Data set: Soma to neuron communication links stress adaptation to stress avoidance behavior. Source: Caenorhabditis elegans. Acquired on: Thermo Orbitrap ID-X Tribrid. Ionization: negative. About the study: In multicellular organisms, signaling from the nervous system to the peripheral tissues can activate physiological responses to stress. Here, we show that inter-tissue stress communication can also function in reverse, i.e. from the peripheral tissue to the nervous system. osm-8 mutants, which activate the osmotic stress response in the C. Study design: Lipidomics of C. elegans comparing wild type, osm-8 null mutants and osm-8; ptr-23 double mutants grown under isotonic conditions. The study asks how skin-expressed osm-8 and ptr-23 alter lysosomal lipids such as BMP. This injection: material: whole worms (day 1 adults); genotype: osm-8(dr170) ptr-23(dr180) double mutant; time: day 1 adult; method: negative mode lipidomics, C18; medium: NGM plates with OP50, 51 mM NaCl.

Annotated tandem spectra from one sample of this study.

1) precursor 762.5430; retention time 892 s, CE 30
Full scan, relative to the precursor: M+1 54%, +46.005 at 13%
762.5459 / 11% precursor
479.3325 / 2%
478.3297 / 28% C24H49NO6P-
460.3188 / 9% C24H47NO5P-
302.2210 / 5%
301.2611 / 3%
301.2170 / 100% C20H29O2-
301.1715 / 3%
257.2275 / 22% C19H29-
255.2328 / 3%
203.1806 / 3%
196.0381 / 3%
140.0119 / 5% C2H7NO4P-
121.0294 / 2%
Call: Ion C44H77NO7P-, likely [M-H]- of C44H78NO7P; structure open. Class: Glycerophospholipids.

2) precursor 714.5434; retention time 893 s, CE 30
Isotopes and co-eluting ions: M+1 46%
714.5444 / 13% precursor
452.3147 / 9% C22H47NO6P-
434.3043 / 4%
280.2360 / 6%
279.2329 / 100% C18H31O2-
265.2177 / 3%
253.2170 / 7% C16H29O2-
Call: Ion C40H77NO7P-, likely [M-H]- of C40H78NO7P; structure open. Class: Glycerophospholipids.

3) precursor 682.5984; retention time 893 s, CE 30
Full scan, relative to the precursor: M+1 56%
623.5818 / 22%
622.5775 / 100% C39H76NO4- (C2H4O2 lost)
574.5579 / 20% C38H72NO2-
380.3557 / 17%
354.3384 / 7% C22H44NO2-
254.2512 / 6%
240.7749 / 6%
152.8083 / 6%
110.0610 / 7% C6H8NO-
Call: Ion formula C41H80NO6-; adduct and structure open.

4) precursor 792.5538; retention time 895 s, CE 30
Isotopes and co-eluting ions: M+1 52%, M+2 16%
792.5558 / 12% precursor
508.3433 / 9%
490.3322 / 2%
312.2988 / 4%
311.2957 / 72% C20H39O2-
302.2214 / 5%
301.2173 / 100% C20H29O2-
301.1808 / 2%
258.2319 / 2%
257.2274 / 21% C19H29-
203.1808 / 4%
196.0376 / 5% C5H11NO5P-
140.0115 / 7% C2H7NO4P-
139.9993 / 2%
Call: [M-H]- of PE 20:0_20:5, C45H80NO8P (rule-based lipid annotation).

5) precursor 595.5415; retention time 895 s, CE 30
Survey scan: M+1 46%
536.5242 / 10%
535.5200 / 100% C34H67N2O2- (C2H4O2 lost)
489.0689 / 4%
337.1712 / 4%
297.2913 / 16% C18H37N2O-
Call: Ion C36H71N2O4-, likely [M+CH3COO]- of C34H68N2O2; structure open.
Structure candidates for C34H68N2O2 [M+CH3COO]-, most likely first: N-[2-(hexadecanoylamino)ethyl]hexadecanamide, CCCCCCCCCCCCCCCC(=O)NCCNC(=O)CCCCCCCCCCCCCCC, p=0.18; N-[1-(hexadecanoylamino)ethyl]hexadecanamide, CCCCCCCCCCCCCCCC(=O)NC(C)NC(=O)CCCCCCCCCCCCCCC, p=0.05; none of these, p=0.77

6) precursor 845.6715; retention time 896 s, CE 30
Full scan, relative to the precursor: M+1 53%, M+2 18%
785.6494 / 42%
772.5816 / 26%
655.5891 / 100%
359.1808 / 12%
302.2221 / 16%
301.2179 / 19% C20H29O2-
295.2638 / 68% C19H35O2-
281.2483 / 19% C18H33O2-
269.2487 / 38% C17H33O2-
168.0428 / 16% C4H11NO4P-
147.0668 / 34% C6H11O4-
131.0352 / 24% C5H7O4-
111.0457 / 12% C6H7O2-
101.0246 / 32% C4H5O3-
Call: sphingomyelin; SM 41:1;O2; C46H93N2O6P; [M+HCOO]-.

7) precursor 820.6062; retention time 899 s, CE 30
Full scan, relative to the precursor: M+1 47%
812.2391 / 3%
747.5714 / 4%
746.5715 / 30% C41H81NO8P- (C3H6O2 lost)
605.7305 / 3%
494.3237 / 5% C24H49NO7P-
379.4453 / 2%
361.6644 / 2%
305.2507 / 9%
297.2791 / 17% C19H37O2-
283.2649 / 8% C18H35O2-
270.2509 / 6%
269.2484 / 100% C17H33O2-
269.2164 / 2%
241.2185 / 11%
Call: Fragments are those of a phosphatidylcholine. Mass fits PC 17:0_17:0, C42H84NO8P, as [M+CH3COO]-. Branching and the place of the chain on the backbone are not determined.

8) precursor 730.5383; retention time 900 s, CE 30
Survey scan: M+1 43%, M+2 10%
730.5394 / 11% precursor
466.2939 / 4% C22H45NO7P-
448.2832 / 1%
295.2639 / 3%
283.2640 / 4%
282.2519 / 6%
281.2486 / 100% C18H33O2-
270.2518 / 2%
269.2485 / 33% C17H33O2-
267.2329 / 10% C17H31O2-
255.2331 / 1%
196.0378 / 3%
140.0117 / 3%
Call: Level 3: PE 17:0_18:1 | C40H78NO8P | [M-H]-.

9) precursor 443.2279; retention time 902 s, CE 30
427.2171 / 39%
93.8883 / 29%
59.0139 / 100% C2H3O2-
56.0543 / 27%
Call: Ion formula C22H35O9-; adduct and structure open. Another ion of the same compound would help confirm this.

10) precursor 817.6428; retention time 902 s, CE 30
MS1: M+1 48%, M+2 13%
744.6094 / 12%
743.6071 / 100% C42H84N2O6P- (C3H6O2 lost)
268.2364 / 1%
267.2325 / 2%
168.0430 / 23% C4H11NO4P-
122.9854 / 1%
Call: [M+CH3COO]- of SM 38:1;O2, C43H87N2O6P.

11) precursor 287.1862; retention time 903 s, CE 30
228.9816 / 4%
227.9725 / 16%
203.9726 / 10%
185.9634 / 4%
97.0658 / 2%
59.0138 / 100% C2H3O2-
Call: Ion formula C15H27O5-; adduct and structure open. Another ion of the same compound would help confirm this.

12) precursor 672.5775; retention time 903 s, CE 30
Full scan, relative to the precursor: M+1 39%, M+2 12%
613.5553 / 9%
612.5576 / 100% C37H74NO5- (C2H4O2 lost)
382.3343 / 9%
370.3311 / 6%
327.2915 / 14%
313.9212 / 4%
94.1281 / 4%
Call: Ion C39H78NO7-, likely [M+CH3COO]- of C37H75NO5; structure open.

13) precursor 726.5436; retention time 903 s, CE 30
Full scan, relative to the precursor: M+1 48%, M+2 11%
726.5443 / 9% precursor
462.2988 / 9% C23H45NO6P-
444.2879 / 4% C23H43NO5P-
282.2518 / 6%
281.2485 / 100% C18H33O2-
277.2171 / 2%
253.2168 / 1%
196.0379 / 1%
140.0117 / 2%
Call: [M-H]- of PE O-36:3, C41H78NO7P.

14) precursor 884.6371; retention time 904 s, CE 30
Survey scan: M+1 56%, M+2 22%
811.6067 / 5%
810.5996 / 27% C46H85NO8P- (C3H6O2 lost)
520.3394 / 5% C26H51NO7P-
502.3323 / 2%
308.2671 / 7%
307.2640 / 100% C20H35O2-
307.2269 / 1%
305.2487 / 2%
297.2803 / 2%
296.2677 / 4%
295.3066 / 2%
295.2642 / 55% C19H35O2-
224.0689 / 2%
168.0437 / 3%
Call: Lipid: PC 19:1_20:2 (C47H88NO8P, [M+CH3COO]-).

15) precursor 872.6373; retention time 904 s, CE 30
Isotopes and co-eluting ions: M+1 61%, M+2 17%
799.5988 / 3%
798.6009 / 15% C45H85NO8P- (C3H6O2 lost)
520.3387 / 4%
296.2672 / 6%
295.2640 / 100% C19H35O2-
224.0696 / 2%
168.0428 / 2%
Call: phosphatidylcholine; PC 19:1_19:1; C46H88NO8P; [M+CH3COO]-.

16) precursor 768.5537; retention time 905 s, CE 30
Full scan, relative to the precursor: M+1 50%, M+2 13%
768.5547 / 9% precursor
480.3090 / 5% C23H47NO7P-
462.2987 / 1%
306.2519 / 6%
305.2485 / 100% C20H33O2-
284.2676 / 2%
283.2641 / 36% C18H35O2-
196.0378 / 3%
140.0116 / 3%
Call: Level 3: PE 18:0_20:3 | C43H80NO8P | [M-H]-.

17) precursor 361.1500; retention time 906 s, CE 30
202.0676 / 19%
113.0611 / 24% C6H9O2-
99.0456 / 27% C5H7O2-
73.0293 / 34% C3H5O2-
59.0137 / 100% C2H3O2-
57.0345 / 24% C3H5O-
Call: Ion formula C16H25O9-; adduct and structure open.

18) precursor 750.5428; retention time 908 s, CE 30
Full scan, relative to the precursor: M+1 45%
750.5450 / 8% precursor
465.3165 / 1%
464.3146 / 17% C23H47NO6P-
446.3042 / 6% C23H45NO5P-
304.2361 / 6%
303.2329 / 100% C20H31O2-
267.2700 / 1%
259.2432 / 8% C19H31-
205.1958 / 2%
196.0384 / 2%
140.0116 / 3%
78.9590 / 1%
Call: Ion formula C43H77NO7P-; adduct and structure open. Class: Glycerophospholipids.

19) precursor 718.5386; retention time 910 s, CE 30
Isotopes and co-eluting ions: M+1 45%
718.5384 / 8% precursor
466.2947 / 3%
448.2808 / 1%
361.1329 / 2%
297.2789 / 1%
270.2517 / 7%
269.2484 / 100% C17H33O2-
241.2173 / 3%
196.0382 / 2%
140.0118 / 2%
Call: Lipid: PE 17:0_17:0 (C39H78NO8P, [M-H]-).

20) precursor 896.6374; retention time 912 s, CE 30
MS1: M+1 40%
822.6010 / 23% C47H85NO8P- (C3H6O2 lost)
737.5659 / 8% C47H78O4P-
311.2963 / 29% C20H39O2-
304.2386 / 12%
303.2333 / 100% C20H31O2-
Call: [M+CH3COO]- of PC 20:0_20:4, C48H88NO8P (rule-based lipid annotation).
